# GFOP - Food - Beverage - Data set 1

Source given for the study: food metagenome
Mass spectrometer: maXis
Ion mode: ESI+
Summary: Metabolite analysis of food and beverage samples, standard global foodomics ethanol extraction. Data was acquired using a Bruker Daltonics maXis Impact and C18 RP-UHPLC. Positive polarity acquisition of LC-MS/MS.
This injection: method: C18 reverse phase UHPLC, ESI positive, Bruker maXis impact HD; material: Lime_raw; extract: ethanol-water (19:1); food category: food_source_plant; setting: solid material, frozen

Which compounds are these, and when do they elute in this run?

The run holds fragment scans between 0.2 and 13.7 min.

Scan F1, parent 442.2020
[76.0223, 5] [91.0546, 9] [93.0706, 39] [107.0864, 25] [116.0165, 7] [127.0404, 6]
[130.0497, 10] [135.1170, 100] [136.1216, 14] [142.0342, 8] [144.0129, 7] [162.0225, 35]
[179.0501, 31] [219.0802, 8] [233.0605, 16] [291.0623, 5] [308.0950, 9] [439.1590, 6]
C20H31N3O6S, [M+H]+: CC1=C(CNC(CCC(=O)NC(CS)C(=O)NCC(=O)O)C(=O)O)C(C)(C)CC=C1 or an isomer (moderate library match). tR 269 s.
Peak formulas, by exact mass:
  76.0223: C2H6NS+
  91.0546: C7H7+
  93.0706: C7H9+
  107.0864: C8H11+
  116.0165: C4H6NOS+
  130.0497: C5H8NO3+
  135.1170: C10H15+
  144.0129: C5H6NO2S+
  162.0225: C5H8NO3S+
  308.0950: C15H18NO4S+

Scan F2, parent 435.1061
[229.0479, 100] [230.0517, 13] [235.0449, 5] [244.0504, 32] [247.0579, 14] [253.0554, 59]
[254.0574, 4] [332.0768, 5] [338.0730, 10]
Ion formula C22H20NaO8+; adduct and structure open. tR 305 s.
Peak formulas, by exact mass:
  229.0479: C11H10NaO4+
  244.0504: C15H9NaO2+•
  247.0579: C11H12NaO5+

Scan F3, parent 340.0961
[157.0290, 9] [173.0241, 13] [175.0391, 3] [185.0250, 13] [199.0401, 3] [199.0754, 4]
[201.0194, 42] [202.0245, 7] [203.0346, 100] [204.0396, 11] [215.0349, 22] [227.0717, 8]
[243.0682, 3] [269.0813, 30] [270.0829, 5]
Ion formula C16H19ClNO5+; adduct and structure open. Likely class: Coumarins and derivatives. tR 337 s.
Peak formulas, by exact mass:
  201.0194: C8H8ClNO3+•
  203.0346: C11H7O4+
  215.0349: C9H10ClNO3+•
  227.0717: C14H11O3+
  269.0813: C13H16ClNO3+•

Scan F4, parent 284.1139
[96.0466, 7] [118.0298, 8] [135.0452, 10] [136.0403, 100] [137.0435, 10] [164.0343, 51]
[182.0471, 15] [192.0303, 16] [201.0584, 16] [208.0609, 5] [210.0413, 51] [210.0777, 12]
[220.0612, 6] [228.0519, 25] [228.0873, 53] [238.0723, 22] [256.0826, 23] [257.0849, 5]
Likely formula C13H17NO6 ([M+H]+, ion C13H18NO6+). tR 298 s.
Peak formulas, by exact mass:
  118.0298: C7H4NO+
  135.0452: C8H7O2+
  136.0403: C7H6NO2+
  164.0343: C8H6NO3+
  208.0609: C10H10NO4+ loss of C3H8O2
  210.0413: C9H8NO5+ loss of C4H10O
  210.0777: C10H12NO4+ loss of C3H6O2
  220.0612: C11H10NO4+ loss of C2H8O2
  228.0519: C9H10NO6+ loss of C4H8
  228.0873: C10H14NO5+ loss of C3H4O
  238.0723: C11H12NO5+ loss of C2H6O
  256.0826: C11H14NO6+ loss of C2H4

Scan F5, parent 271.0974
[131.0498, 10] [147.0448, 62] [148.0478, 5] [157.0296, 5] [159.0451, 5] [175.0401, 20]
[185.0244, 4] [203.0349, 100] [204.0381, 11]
Ion formula C16H15O4+; adduct and structure open. Likely class: Coumarins and derivatives. tR 377 s.
Peak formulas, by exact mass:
  131.0498: C9H7O+
  147.0448: C9H7O2+
  159.0451: C10H7O2+
  175.0401: C10H7O3+ loss of C6H8O
  203.0349: C11H7O4+ loss of C5H8

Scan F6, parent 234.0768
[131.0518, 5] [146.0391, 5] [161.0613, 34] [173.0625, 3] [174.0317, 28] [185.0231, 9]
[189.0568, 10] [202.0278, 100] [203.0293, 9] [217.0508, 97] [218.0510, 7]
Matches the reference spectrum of methoxsalen. Formula C12H8O4, ion [M+NH4]+, structure COc1c2occc2cc2ccc(=O)oc12. Compound class: Coumarins and derivatives. tR 295 s.
Peak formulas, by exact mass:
  161.0613: C10H9O2+ loss of C2H3NO2
  174.0317: C10H6O3+•
  189.0568: C11H9O3+ loss of CH3NO
  202.0278: C11H6O4+•
  217.0508: C12H9O4+ loss of NH3

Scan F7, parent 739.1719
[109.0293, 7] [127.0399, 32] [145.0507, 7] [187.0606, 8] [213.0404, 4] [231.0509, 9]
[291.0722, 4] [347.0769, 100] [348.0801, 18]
Ion formula C32H35O20+; adduct and structure open. tR 280 s.
Peak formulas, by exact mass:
  109.0293: C6H5O2+
  127.0399: C6H7O3+
  145.0507: C6H9O4+
  187.0606: C8H11O5+
  213.0404: C9H9O6+
  231.0509: C9H11O7+
  291.0722: C11H15O9+
  347.0769: C17H15O8+

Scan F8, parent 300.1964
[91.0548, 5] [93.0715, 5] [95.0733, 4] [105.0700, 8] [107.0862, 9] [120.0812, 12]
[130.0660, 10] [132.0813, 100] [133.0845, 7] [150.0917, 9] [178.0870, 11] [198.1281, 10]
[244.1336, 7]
Likely formula C19H25NO2 ([M+H]+, ion C19H26NO2+). Likely class: Carboxylic acids and derivatives. tR 290 s.
Possible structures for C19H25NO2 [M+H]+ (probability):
  CC1=C(CNC(Cc2ccccc2)C(=O)O)C(C)(C)CC=C1, p=29%
  something else, p=71%
Peak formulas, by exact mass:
  91.0548: C7H7+
  105.0700: C8H9+
  107.0862: C8H11+
  120.0812: C8H10N+
  130.0660: C9H8N+
  132.0813: C9H10N+
  150.0917: C9H12NO+
  178.0870: C10H12NO2+
  198.1281: C14H16N+
  244.1336: C15H18NO2+ loss of C4H8

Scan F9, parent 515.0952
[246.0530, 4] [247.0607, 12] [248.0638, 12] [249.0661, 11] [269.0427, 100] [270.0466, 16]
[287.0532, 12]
Ion formula C26H20NaO10+; adduct and structure open. This ion alone may not settle the call. tR 314 s.
Peak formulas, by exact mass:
  247.0607: C13H11O5+
  269.0427: C13H10NaO5+
  287.0532: C13H12NaO6+

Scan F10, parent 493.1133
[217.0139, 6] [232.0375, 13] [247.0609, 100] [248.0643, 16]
Ion formula C26H21O10+; adduct and structure open. Likely class: Coumarins and derivatives. tR 315 s.
Peak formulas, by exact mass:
  232.0375: C12H8O5+•
  247.0609: C13H11O5+

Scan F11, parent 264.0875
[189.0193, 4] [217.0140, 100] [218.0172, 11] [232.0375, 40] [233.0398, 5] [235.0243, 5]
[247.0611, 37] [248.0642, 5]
Isopimpinellin, C13H10O5, [M+NH4]+, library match (level 2). SMILES COc1c2ccoc2c(OC)c2oc(=O)ccc12. Compound class: Coumarins and derivatives. tR 313 s.
Peak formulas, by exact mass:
  232.0375: C12H8O5+•
  247.0611: C13H11O5+ loss of NH3

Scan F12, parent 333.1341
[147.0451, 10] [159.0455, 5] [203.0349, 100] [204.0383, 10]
Likely formula C18H20O6 ([M+H]+, ion C18H21O6+). Likely class: Coumarins and derivatives. tR 351 s.
Possible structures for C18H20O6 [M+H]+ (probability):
  CCOC(C)(C)C(O)COc1c2ccoc2cc2oc(=O)ccc12, p=30%
  CCOC(COc1c2ccoc2cc2oc(=O)ccc12)C(C)(C)O (in silico), p=3%
  something else, p=67%
Peak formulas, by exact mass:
  147.0451: C9H7O2+
  159.0455: C10H7O2+
  203.0349: C11H7O4+

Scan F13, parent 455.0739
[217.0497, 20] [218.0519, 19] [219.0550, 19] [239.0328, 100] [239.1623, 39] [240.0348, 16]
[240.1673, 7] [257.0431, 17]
Likely formula C12H8O4 ([2M+Na]+, ion C24H16NaO8+). Likely class: Coumarins and derivatives. This ion alone may not settle the call. tR 295 s.
Peak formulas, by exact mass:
  217.0497: C12H9O4+
  239.0328: C12H8NaO4+
  257.0431: C12H10NaO5+

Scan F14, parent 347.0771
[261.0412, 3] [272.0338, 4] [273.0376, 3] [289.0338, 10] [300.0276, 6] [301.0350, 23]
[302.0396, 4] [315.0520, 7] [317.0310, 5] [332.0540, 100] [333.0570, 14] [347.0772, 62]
Formula C17H14O8, ion [M+H]+. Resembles Limocitrin (COc1cc(-c2oc3c(OC)c(O)cc(O)c3c(=O)c2O)ccc1O) but not peak for peak; possibly an isomer. (Flavonoids). tR 303 s.
Peak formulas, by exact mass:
  301.0350: C15H9O7+ loss of C2H6O
  315.0520: C16H11O7+ loss of CH4O
  317.0310: C15H9O8+ loss of C2H6
  332.0540: C16H12O8+•
  347.0772: C17H15O8+ precursor

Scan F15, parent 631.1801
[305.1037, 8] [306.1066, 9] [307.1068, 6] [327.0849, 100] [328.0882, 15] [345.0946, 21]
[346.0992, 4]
Ion formula C32H32NaO12+; adduct and structure open. Likely class: Coumarins and derivatives. tR 272 s.
Peak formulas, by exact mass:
  305.1037: C16H17O6+
  327.0849: C16H16NaO6+

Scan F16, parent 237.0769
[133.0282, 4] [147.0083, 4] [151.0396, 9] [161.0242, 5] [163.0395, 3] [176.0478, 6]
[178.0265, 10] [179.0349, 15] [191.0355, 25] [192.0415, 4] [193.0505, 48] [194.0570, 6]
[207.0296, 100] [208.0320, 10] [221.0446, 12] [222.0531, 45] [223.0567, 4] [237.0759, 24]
Likely formula C12H12O5 ([M+H]+, ion C12H13O5+). Likely class: Coumarins and derivatives. tR 286 s.
Possible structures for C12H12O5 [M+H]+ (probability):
  5,7,8-Trimethoxycoumarin, COc1cc(OC)c2ccc(=O)oc2c1OC, p=26%
  5,6,7-Trimethoxycoumarin, COc1cc2oc(=O)ccc2c(OC)c1OC, p=14%
  5,6,7-trimethoxyisochromen-1-one, COc1cc2c(=O)occc2c(OC)c1OC, p=3%
  something else, p=57%
Peak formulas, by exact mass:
  133.0282: C8H5O2+
  151.0396: C8H7O3+ loss of C4H6O2
  161.0242: C9H5O3+ loss of C3H8O2
  179.0349: C9H7O4+ loss of C3H6O
  191.0355: C10H7O4+ loss of C2H6O
  193.0505: C10H9O4+ loss of C2H4O
  207.0296: C10H7O5+ loss of C2H6
  221.0446: C11H9O5+ loss of CH4
  222.0531: C11H10O5+•
  237.0759: C12H13O5+ precursor

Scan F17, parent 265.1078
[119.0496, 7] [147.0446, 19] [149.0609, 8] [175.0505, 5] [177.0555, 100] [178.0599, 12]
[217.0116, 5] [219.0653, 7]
Ion formula C14H17O5+; adduct and structure open. Likely class: Cinnamic acids and derivatives. tR 340 s.
Peak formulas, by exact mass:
  119.0496: C8H7O+
  147.0446: C9H7O2+
  149.0609: C9H9O2+
  177.0555: C10H9O3+ loss of C4H8O2
  219.0653: C12H11O4+ loss of C2H6O

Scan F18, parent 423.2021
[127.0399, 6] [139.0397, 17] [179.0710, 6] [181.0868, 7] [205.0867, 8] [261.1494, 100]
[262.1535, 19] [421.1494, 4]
Ion formula C22H31O8+; adduct and structure open. tR 289 s.
Peak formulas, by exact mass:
  127.0399: C6H7O3+
  139.0397: C7H7O3+
  179.0710: C10H11O3+
  181.0868: C10H13O3+
  205.0867: C12H13O3+
  261.1494: C16H21O3+

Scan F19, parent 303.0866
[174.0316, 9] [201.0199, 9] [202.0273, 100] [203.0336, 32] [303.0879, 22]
Likely formula C16H14O6 ([M+H]+, ion C16H15O6+). Likely class: Coumarins and derivatives. tR 297 s.
Possible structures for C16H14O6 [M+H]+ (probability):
  ethyl 2-(7-oxofuro[3,2-g]chromen-4-yl)oxypropanoate, CCOC(=O)C(C)Oc1c2ccoc2cc2oc(=O)ccc12, p=10%
  CC(C)(O)C(=O)COc1c2ccoc2cc2oc(=O)ccc12 (in silico), p=7%
  methyl 2-(7-oxofuro[3,2-g]chromen-4-yl)oxybutanoate, CCC(Oc1c2ccoc2cc2oc(=O)ccc12)C(=O)OC, p=4%
  something else, p=79%
Peak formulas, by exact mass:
  202.0273: C11H6O4+•
  303.0879: C16H15O6+ precursor

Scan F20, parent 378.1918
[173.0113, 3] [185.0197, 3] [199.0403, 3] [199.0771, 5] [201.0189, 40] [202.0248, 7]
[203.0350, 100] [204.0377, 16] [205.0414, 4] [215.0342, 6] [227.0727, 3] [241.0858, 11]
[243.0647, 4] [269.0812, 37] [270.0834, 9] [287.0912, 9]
Likely formula C20H24O6 ([M+NH4]+, ion C20H28NO6+). Likely class: Coumarins and derivatives. tR 333 s.
Possible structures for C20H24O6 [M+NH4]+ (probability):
  CCCCOC(C)(C)C(O)COc1c2occc2cc2ccc(=O)oc12 (in silico), p=14%
  CCCCOC(C)(C)C(O)COc1c2ccoc2cc2oc(=O)ccc12, p=8%
  something else, p=78%
Peak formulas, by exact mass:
  199.0771: C13H11O2+
  203.0350: C11H7O4+
